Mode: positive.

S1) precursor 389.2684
353.2476 100 C24H33O2+ (2 H2O lost)
371.2581 83 C24H35O3+ (H2O lost)
335.2364 32 C24H31O+ (3 H2O lost)
389.2700 23 precursor
95.0855 16 C7H11+
157.1010 14 C12H13+
211.1483 13 C16H19+
197.1324 13 C15H17+
159.1168 12 C12H15+
372.2605 12
317.2251 11
354.2473 11
145.1011 11 C11H13+
81.0701 10 C6H9+
271.1689 8 C18H23O2+
183.1165 8 C14H15+
171.1168 8 C13H15+
105.0698 8 C8H9+
245.1531 8 C16H21O2+
227.1438 8 C16H19O+
107.0855 8 C8H11+
209.1322 8 C16H17+
93.0698 8 C7H9+
225.1636 7 C17H21+
121.1010 7 C9H13+
199.1480 7 C15H19+
119.0854 7 C9H11+
133.1010 7 C10H13+
-> Ion formula C24H37O4+; adduct and structure open. (p = 1.00). RT = 4.0 min

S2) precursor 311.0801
311.0803 100 precursor
156.0769 85 C6H10N3O2+
156.0115 73 C6H6NO2S+
108.0444 40 C6H6NO+
245.1031 21 C12H13N4O2+ (H2O2S lost)
92.0495 18 C6H6N+
218.0233 11 C6H8N3O4S+ (C6H7N lost)
155.0689 6
154.0612 5 C6H8N3O2+
68.0498 4
173.0586 4
110.0600 4 C6H8NO+
230.0800 3
157.0152 2
127.0504 2 C5H7N2O2+
157.0811 2
236.0327 2
65.0390 1 C5H5+
109.0477 1
246.1063 1
93.0574 1
293.2103 1
83.0858 1
-> Sulfadimethoxine, C12H14N4O4S, [M+H]+, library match (level 2). SMILES COc1cc(NS(=O)(=O)c2ccc(N)cc2)nc(OC)n1 The isomer Sulfadoxine (COc1ncnc(NS(=O)(=O)c2ccc(N)cc2)c1OC) fits about as well. RT = 3.6 min

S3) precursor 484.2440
359.1602 100 C19H23N2O5+
331.1651 27 C18H23N2O4+
180.1018 21 C10H14NO2+
166.0863 13 C9H12NO2+
360.1638 12
152.0706 7 C8H10NO2+
303.1695 7 C17H23N2O3+
194.0810 5 C10H12NO3+
271.1432 5 C16H19N2O2+
369.2431 4 C24H33O3+
110.0603 3
332.1671 2
313.1535 2
395.2946 2
341.1483 2
147.1163 1
150.8552 1
67.0415 1
171.9337 1
84.8699 1
-> Ion C26H34N3O6+, likely [M+H]+ of C26H33N3O6; structure open. Class: Tetrapyrroles and derivatives. (p = 0.94). RT = 4.2 min

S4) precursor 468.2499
344.1735 100 C19H24N2O4+•
468.2504 39 precursor
140.0684 15
343.1661 14 C19H23N2O4+
345.1777 7
156.0778 5
272.1519 4
102.0007 4
99.9724 4
193.8641 3
185.0068 3
86.0968 3
-> Ion formula C26H34N3O5+; adduct and structure open. May be an in-source fragment. (p = 0.90). RT = 3.6 min

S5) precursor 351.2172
315.1954 100 C20H27O3+ (2 H2O lost)
297.1848 35 C20H25O2+ (3 H2O lost)
81.0700 18 C6H9+
213.1642 15 C16H21+
233.1171 14 C14H17O3+
316.1977 13
215.1798 12 C16H23+
251.1794 11 C19H23+
133.1009 9 C10H13+
107.0856 7 C8H11+
159.1170 5 C12H15+
131.0856 5 C10H11+
269.1900 4 C19H25O+ (CH6O4 lost)
157.1014 4 C12H13+
105.0701 4
253.1943 3
333.2052 3
215.1068 3
298.1880 3
95.0856 3
145.1011 3
211.1486 2
155.0857 2
109.1014 2
161.1323 2
169.1014 2
259.1330 2
279.1726 2
-> Ion formula C20H31O5+; adduct and structure open. (p = 1.00). RT = 3.7 min

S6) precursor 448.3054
412.2845 100 C26H38NO3+ (2 H2O lost)
337.2521 88 C24H33O+
319.2419 47 C24H31+
76.0395 45 C2H6NO2+
209.1324 37 C16H17+
158.0811 30 C7H12NO3+
213.1635 26 C16H21+
227.1432 23 C16H19O+
199.1485 21 C15H19+
107.0853 17 C8H11+
81.0699 15 C6H9+
227.1792 15 C17H23+
145.1006 14 C11H13+
413.2880 14
159.1162 14 C12H15+
95.0855 14 C7H11+
185.1325 13 C14H17+
211.1485 12 C16H19+
225.1635 12 C17H21+
430.2957 12 C26H40NO4+ (H2O lost)
157.1012 11 C12H13+
133.1009 11 C10H13+
395.2946 11
119.0853 10 C9H11+
171.1169 10 C13H15+
147.1168 10 C11H15+
131.0855 10 C10H11+
241.1949 10 C18H25+
-> Ion formula C26H42NO5+; adduct and structure open. (p = 1.00). RT = 4.0 min

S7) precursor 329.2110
254.2026 100 C19H26+•
253.1951 68 C19H25+ (C2H4O3 lost)
329.2113 65 precursor
147.1169 54 C11H15+
233.1181 44 C14H17O3+ (C7H12 lost)
159.1169 33 C12H15+
145.1011 25 C11H13+
283.2061 23 C20H27O+ (CH2O2 lost)
255.2074 17
135.1168 16 C10H15+
265.1947 14 C20H25+ (CH2O2 + H2O lost)
157.1010 12 C12H13+
121.1007 11 C9H13+
311.1998 8 C21H27O2+ (H2O lost)
239.1797 7 C18H23+ (C3H6O3 lost)
171.1171 7 C13H15+
81.0701 7 C6H9+
109.1013 7 C8H13+
105.0700 6 C8H9+
93.0700 5 C7H9+
119.0859 5 C9H11+
293.1899 5 C21H25O+ (2 H2O lost)
133.1011 5 C10H13+
264.8724 5
197.1326 4 C15H17+
183.1164 4 C14H15+
129.0692 4
107.0859 3
-> Ion formula C21H29O3+; adduct and structure open. (p = 1.00). RT = 3.6 min

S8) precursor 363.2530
327.2318 100 C22H31O2+ (2 H2O lost)
345.2420 71 C22H33O3+ (H2O lost)
253.1951 60 C19H25+
159.1166 46 C12H15+
271.2051 46 C19H27O+ (C3H8O3 lost)
309.2203 31 C22H29O+ (3 H2O lost)
57.0703 24 C4H9+
147.1172 24 C11H15+
107.0855 21 C8H11+
133.1013 21 C10H13+
281.2253 20
145.1013 18 C11H13+
363.2542 18 precursor
121.1016 17 C9H13+
131.0854 12 C10H11+
173.1323 12 C13H17+
95.0857 12 C7H11+
299.2370 12 C21H31O+ (CH2O2 + H2O lost)
81.0702 11 C6H9+
135.1168 11 C10H15+
105.0700 10 C8H9+
197.1327 9 C15H17+
161.1326 9 C12H17+
149.0231 7 C8H5O3+
199.1483 7 C15H19+
93.0698 7 C7H9+
328.2341 6
175.1126 6 C12H15O+
-> Ion C22H35O4+, likely [M+H]+ of C22H34O4; structure open. Class: Steroids and steroid derivatives. (p = 0.83). RT = 4.2 min.
Ranked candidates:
- Dinorhyocholic acid, CC(C(=O)O)C1CCC2C3C(O)C(O)C4CC(O)CCC4(C)C3CCC12C as [M+H-H2O]+ 0.12
- CC1C(=O)OC2CC3C4CCC5CC(O)C(O)CC5(C)C4CCC3(C)C21 as [M+H]+ 0.09
- CC(C(=O)O)C1CCC2C3CCC4CC(O)CCC4(C)C3C(=O)CC12C as [M+H]+ 0.08
- Dinoravicholic acid, CC(C(=O)O)C1C(O)CC2C3C(O)CC4CC(O)CCC4(C)C3CCC21C as [M+H-H2O]+ 0.07
- none of these 0.64

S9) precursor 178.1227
178.1228 100 precursor
119.0493 49 C8H7O+ (C3H9N lost)
58.0656 18 C3H8N+
91.0542 12 C7H7+ (C4H9NO lost)
155.9746 9
128.9510 5
131.9745 5
88.0215 4
146.9614 4
120.0527 2
149.9850 1
125.9619 1
118.0863 1
73.0286 1
96.9381 1
107.0776 1
55.9350 1
-> Ion formula C11H16NO+; adduct and structure open. (p = 1.00). RT = 3.7 min.
Ranked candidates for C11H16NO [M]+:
- (2-formylphenyl)methyl-trimethylazanium, C[N+](C)(C)Cc1ccccc1C=O 0.28
- trimethyl(phenacyl)azanium, C[N+](C)(C)CC(=O)c1ccccc1 0.17
- (3-formylphenyl)methyl-trimethylazanium, C[N+](C)(C)Cc1cccc(C=O)c1 0.11
- (4-formylphenyl)methyl-trimethylazanium, C[N+](C)(C)Cc1ccc(C=O)cc1 0.07
- none of these 0.37

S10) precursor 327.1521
86.0965 100 C5H12N+ (piece *CCCN(C)C)
327.1521 38 precursor
58.0656 36 C3H8N+ dimethyliminium
254.0637 4 C15H12NOS+ (piece *CN1c2ccccc2Sc2ccc(C(C)=O)cc21)
87.0996 3
156.0107 2
239.0770 2
158.0069 1
240.0830 1
282.0931 1
-> Putatively Acepromazine (C19H22N2OS, [M+H]+): CC(=O)c1ccc2c(c1)N(CCCN(C)C)c1ccccc1S2. RT = 4.1 min

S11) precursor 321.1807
168.1019 100 C9H14NO2+
150.0914 74 C9H12NO+
178.0862 60 C10H12NO2+
108.0807 43 C7H10N+
303.1696 36 C17H23N2O3+ (H2O lost)
126.0914 34 C7H12NO+
196.0973 27 C10H14NO3+
275.1744 26 C16H23N2O2+ (CH2O2 lost)
83.0856 19 C6H11+
136.0758 15 C8H10NO+
55.0548 12 C4H7+
321.1796 9 precursor
293.1861 5 C16H25N2O3+ (CO lost)
233.1656 4 C14H21N2O+ (C3H4O3 lost)
169.1060 4
197.1002 3
261.1599 3
98.0346 2
127.0944 2
123.0802 2
137.8298 2
200.9177 2
64.8847 2
78.0380 2
59.9769 2
-> Ion C17H25N2O4+, likely [M+H]+ of C17H24N2O4; structure open. (p = 0.92). RT = 3.7 min

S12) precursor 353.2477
353.2482 100 precursor
335.2366 31 C24H31O+ (H2O lost)
157.1013 17 C12H13+
211.1482 16 C16H19+
235.1483 16 C18H19+
169.1012 14 C13H13+
271.1685 14 C18H23O2+ (C6H10 lost)
253.1581 13 C18H21O+
159.1165 12 C12H15+
93.0697 12 C7H9+
145.1010 12 C11H13+
317.2262 11 C24H29+ (2 H2O lost)
197.1332 9 C15H17+
143.0857 7 C11H11+
185.1326 6 C14H17+
95.0855 6 C7H11+
83.0854 6 C6H11+
147.1168 6 C11H15+
183.1162 5 C14H15+
171.1167 5 C13H15+
225.1632 5 C17H21+
81.0700 5 C6H9+
252.1878 5 C19H24+•
107.0855 5 C8H11+
105.0700 5 C8H9+
209.1325 5 C16H17+
131.0854 4 C10H11+
223.1481 4 C17H19+
-> Ion formula C24H33O2+; adduct and structure open. May be an in-source fragment. (p = 0.99). RT = 4.0 min

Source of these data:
Source: Mus musculus
Acquired on: Q Exactive
Preparation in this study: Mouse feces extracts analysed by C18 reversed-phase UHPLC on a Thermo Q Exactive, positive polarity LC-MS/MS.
Material: feces
Medium: high-fat diet
Genotype: Fpr1 knockout
Project: SEED - Fpr1
Tags: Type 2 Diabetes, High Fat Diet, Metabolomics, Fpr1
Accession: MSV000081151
